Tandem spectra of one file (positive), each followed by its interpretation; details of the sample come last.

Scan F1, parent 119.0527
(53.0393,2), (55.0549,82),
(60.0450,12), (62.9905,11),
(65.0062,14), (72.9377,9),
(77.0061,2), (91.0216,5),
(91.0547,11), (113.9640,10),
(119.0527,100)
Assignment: Composition C5H11OS+; not identified further. May be an in-source fragment. (p = 0.95). RT 564 s.
Peak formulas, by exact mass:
- m/z 119.0527 C5H11OS+ precursor
- m/z 91.0216 C3H7OS+ (loss of C2H4)
- m/z 65.0062 CH5OS+ (loss of C4H6)
- m/z 62.9905 CH3OS+ (loss of C4H8)
- m/z 55.0549 C4H7+ (loss of CH4OS)

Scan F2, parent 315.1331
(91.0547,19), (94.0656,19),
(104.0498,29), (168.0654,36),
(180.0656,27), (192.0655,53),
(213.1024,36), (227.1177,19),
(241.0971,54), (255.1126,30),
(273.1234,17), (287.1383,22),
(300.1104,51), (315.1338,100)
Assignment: Best formula C17H18N2O4 as [M+H]+; not identified further. RT 521 s.
Peak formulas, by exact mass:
- m/z 315.1338 C17H19N2O4+ precursor
- m/z 300.1104 C16H16N2O4+•
- m/z 273.1234 C15H17N2O3+ (loss of C2H2O)
- m/z 255.1126 C15H15N2O2+ (loss of C2H4O2)
- m/z 241.0971 C14H13N2O2+ (loss of C3H6O2)
- m/z 227.1177 C14H15N2O+ (loss of C3H4O3)
- m/z 213.1024 C13H13N2O+
- m/z 192.0655 C10H10NO3+
- m/z 180.0656 C9H10NO3+
- m/z 168.0654 C8H10NO3+
- m/z 104.0498 C7H6N+
- m/z 94.0656 C6H8N+
- m/z 91.0547 C7H7+

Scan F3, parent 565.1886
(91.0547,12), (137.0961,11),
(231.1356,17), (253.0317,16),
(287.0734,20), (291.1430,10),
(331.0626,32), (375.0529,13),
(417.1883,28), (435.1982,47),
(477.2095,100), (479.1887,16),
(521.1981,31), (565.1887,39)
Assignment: Ion C25H34NaO13+, likely [M+Na]+ of C25H34O13; structure open. (p = 0.95). RT 616 s.
Chance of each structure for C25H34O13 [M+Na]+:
- CC1=CC(=O)CC(C)(C)C1C=CC(C)OC1OC(COC(=O)CC(=O)O)C(O)C(OC(=O)CC(=O)O)C1O (in silico) (0.13)
- other (0.87)
Peak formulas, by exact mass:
- m/z 565.1887 C25H34NaO13+ precursor
- m/z 479.1887 C22H32NaO10+ (loss of C3H2O3)
- m/z 477.2095 C23H34NaO9+ (loss of C2O4)
- m/z 417.1883 C21H30NaO7+
- m/z 291.1430 C11H24NaO7+
- m/z 287.0734 C10H16NaO8+
- m/z 253.0317 C9H10NaO7+
- m/z 231.1356 C13H20NaO2+
- m/z 137.0961 C9H13O+
- m/z 91.0547 C7H7+

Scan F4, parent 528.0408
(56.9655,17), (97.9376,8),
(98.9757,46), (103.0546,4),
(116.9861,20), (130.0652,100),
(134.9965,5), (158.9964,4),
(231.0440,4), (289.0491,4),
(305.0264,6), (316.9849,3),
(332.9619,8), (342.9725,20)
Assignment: Not annotated. RT 450 s.

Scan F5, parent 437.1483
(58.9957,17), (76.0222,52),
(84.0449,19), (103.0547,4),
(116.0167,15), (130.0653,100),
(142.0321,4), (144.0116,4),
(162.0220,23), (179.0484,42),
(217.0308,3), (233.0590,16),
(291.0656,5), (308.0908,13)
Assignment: Level 3: C19H24N4O6S | [M+H]+ | O=C(O)CNC(=O)C(CS)NC(=O)CCC(NCc1c[nH]c2ccccc12)C(=O)O or isomer. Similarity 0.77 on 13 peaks. RT 504 s.
Peak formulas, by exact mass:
- m/z 308.0908 C10H18N3O6S+
- m/z 162.0220 C5H8NO3S+
- m/z 144.0116 C5H6NO2S+
- m/z 142.0321 C6H8NOS+
- m/z 130.0653 C9H8N+
- m/z 116.0167 C4H6NOS+
- m/z 84.0449 C4H6NO+
- m/z 76.0222 C2H6NS+

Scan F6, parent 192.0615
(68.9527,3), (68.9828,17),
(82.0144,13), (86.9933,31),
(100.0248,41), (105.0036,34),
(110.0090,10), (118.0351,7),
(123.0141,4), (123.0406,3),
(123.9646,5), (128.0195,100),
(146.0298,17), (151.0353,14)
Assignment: Not annotated. RT 574 s.

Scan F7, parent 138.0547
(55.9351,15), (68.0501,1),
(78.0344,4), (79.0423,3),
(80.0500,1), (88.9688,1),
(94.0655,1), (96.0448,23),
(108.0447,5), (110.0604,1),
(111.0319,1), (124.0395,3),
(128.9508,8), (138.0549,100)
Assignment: Composition C7H8NO2+; not identified further. Class: Pyridines and derivatives. (p = 1.00). RT 479 s.
Peak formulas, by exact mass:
- m/z 138.0549 C7H8NO2+ precursor
- m/z 124.0395 C6H6NO2+ (loss of CH2)
- m/z 108.0447 C6H6NO+ (loss of CH2O)
- m/z 96.0448 C5H6NO+ (loss of C2H2O)
- m/z 79.0423 C5H5N+•
- m/z 78.0344 C5H4N+ (loss of C2H4O2)
- m/z 68.0501 C4H6N+ (loss of C3H2O2)

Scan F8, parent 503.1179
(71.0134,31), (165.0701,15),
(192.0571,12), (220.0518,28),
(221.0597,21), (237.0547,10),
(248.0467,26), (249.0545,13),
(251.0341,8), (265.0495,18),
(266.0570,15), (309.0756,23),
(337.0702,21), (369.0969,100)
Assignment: Ion C24H23O12+, likely [M+H]+ of C24H22O12; structure open. (p = 0.99). RT 542 s.
Peak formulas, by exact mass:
- m/z 369.0969 C20H17O7+
- m/z 337.0702 C19H13O6+
- m/z 309.0756 C18H13O5+
- m/z 265.0495 C16H9O4+
- m/z 249.0545 C16H9O3+
- m/z 237.0547 C15H9O3+
- m/z 221.0597 C15H9O2+
- m/z 220.0518 C15H8O2+•
- m/z 192.0571 C14H8O+•
- m/z 165.0701 C13H9+
- m/z 71.0134 C3H3O2+

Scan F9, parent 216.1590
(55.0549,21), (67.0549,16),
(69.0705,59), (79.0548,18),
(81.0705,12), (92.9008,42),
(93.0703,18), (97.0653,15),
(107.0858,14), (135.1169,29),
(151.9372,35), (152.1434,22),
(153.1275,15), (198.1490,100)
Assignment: Ion C11H22NO3+, likely [M+H]+ of C11H21NO3; structure open. (p = 0.95). RT 594 s.
Chance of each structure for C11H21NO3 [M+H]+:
- 11-amino-11-oxoundecanoic acid, NC(=O)CCCCCCCCCC(=O)O (in silico) (0.12)
- other (0.88)
Peak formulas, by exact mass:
- m/z 198.1490 C11H20NO2+ (loss of H2O)
- m/z 153.1275 C10H17O+ (loss of CH5NO2)
- m/z 152.1434 C10H18N+ (loss of CH2O2 + H2O)
- m/z 135.1169 C10H15+ (loss of CH7NO3)
- m/z 107.0858 C8H11+
- m/z 97.0653 C6H9O+
- m/z 93.0703 C7H9+
- m/z 81.0705 C6H9+
- m/z 79.0548 C6H7+
- m/z 69.0705 C5H9+
- m/z 67.0549 C5H7+
- m/z 55.0549 C4H7+

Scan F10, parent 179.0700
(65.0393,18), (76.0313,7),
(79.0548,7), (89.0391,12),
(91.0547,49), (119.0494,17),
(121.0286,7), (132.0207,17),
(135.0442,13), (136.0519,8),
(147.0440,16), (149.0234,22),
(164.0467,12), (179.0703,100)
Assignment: Composition C10H11O3+; not identified further. (p = 1.00). RT 539 s.
Peak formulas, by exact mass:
- m/z 179.0703 C10H11O3+ precursor
- m/z 164.0467 C9H8O3+•
- m/z 149.0234 C8H5O3+ (loss of C2H6)
- m/z 147.0440 C9H7O2+ (loss of CH4O)
- m/z 136.0519 C8H8O2+•
- m/z 135.0442 C8H7O2+ (loss of C2H4O)
- m/z 121.0286 C7H5O2+ (loss of C3H6O)
- m/z 119.0494 C8H7O+ (loss of C2H4O2)
- m/z 91.0547 C7H7+ (loss of C3H4O3)
- m/z 89.0391 C7H5+ (loss of C3H6O3)
- m/z 79.0548 C6H7+
- m/z 76.0313 C6H4+•
- m/z 65.0393 C5H5+

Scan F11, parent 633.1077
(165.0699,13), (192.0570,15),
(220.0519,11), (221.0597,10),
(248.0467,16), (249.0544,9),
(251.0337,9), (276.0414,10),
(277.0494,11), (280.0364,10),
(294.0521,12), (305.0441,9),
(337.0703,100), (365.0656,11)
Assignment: Best formula C28H24O17 as [M+H]+; not identified further. RT 543 s.
Peak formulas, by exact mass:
- m/z 365.0656 C20H13O7+
- m/z 337.0703 C19H13O6+
- m/z 294.0521 C17H10O5+•
- m/z 277.0494 C17H9O4+
- m/z 249.0544 C16H9O3+
- m/z 221.0597 C15H9O2+
- m/z 220.0519 C15H8O2+•
- m/z 192.0570 C14H8O+•
- m/z 165.0699 C13H9+

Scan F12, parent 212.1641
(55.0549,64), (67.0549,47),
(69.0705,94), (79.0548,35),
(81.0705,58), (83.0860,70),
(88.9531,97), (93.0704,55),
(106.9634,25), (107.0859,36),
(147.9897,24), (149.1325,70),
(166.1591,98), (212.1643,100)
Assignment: Composition C12H22NO2+; not identified further. (p = 1.00). RT 638 s.
Peak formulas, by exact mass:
- m/z 212.1643 C12H22NO2+ precursor
- m/z 166.1591 C11H20N+ (loss of CH2O2)
- m/z 149.1325 C11H17+ (loss of CH5NO2)
- m/z 107.0859 C8H11+
- m/z 93.0704 C7H9+
- m/z 83.0860 C6H11+
- m/z 81.0705 C6H9+
- m/z 79.0548 C6H7+
- m/z 69.0705 C5H9+
- m/z 67.0549 C5H7+
- m/z 55.0549 C4H7+

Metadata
Organism: Arabidopsis thaliana
Mass spectrometer: Q Exactive
Study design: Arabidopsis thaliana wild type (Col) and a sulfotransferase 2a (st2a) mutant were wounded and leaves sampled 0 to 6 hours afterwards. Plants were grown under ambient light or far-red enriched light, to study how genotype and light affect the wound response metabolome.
Setting: far-red enriched light
Genotype: wild type (Col)
Treatment: wounding
Extract: methanol-water (1:1)
Material: leaves
Method: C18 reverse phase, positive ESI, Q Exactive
Time: 3 h after wounding
Data set: Athaliana WT mutant 0-6h positive mode
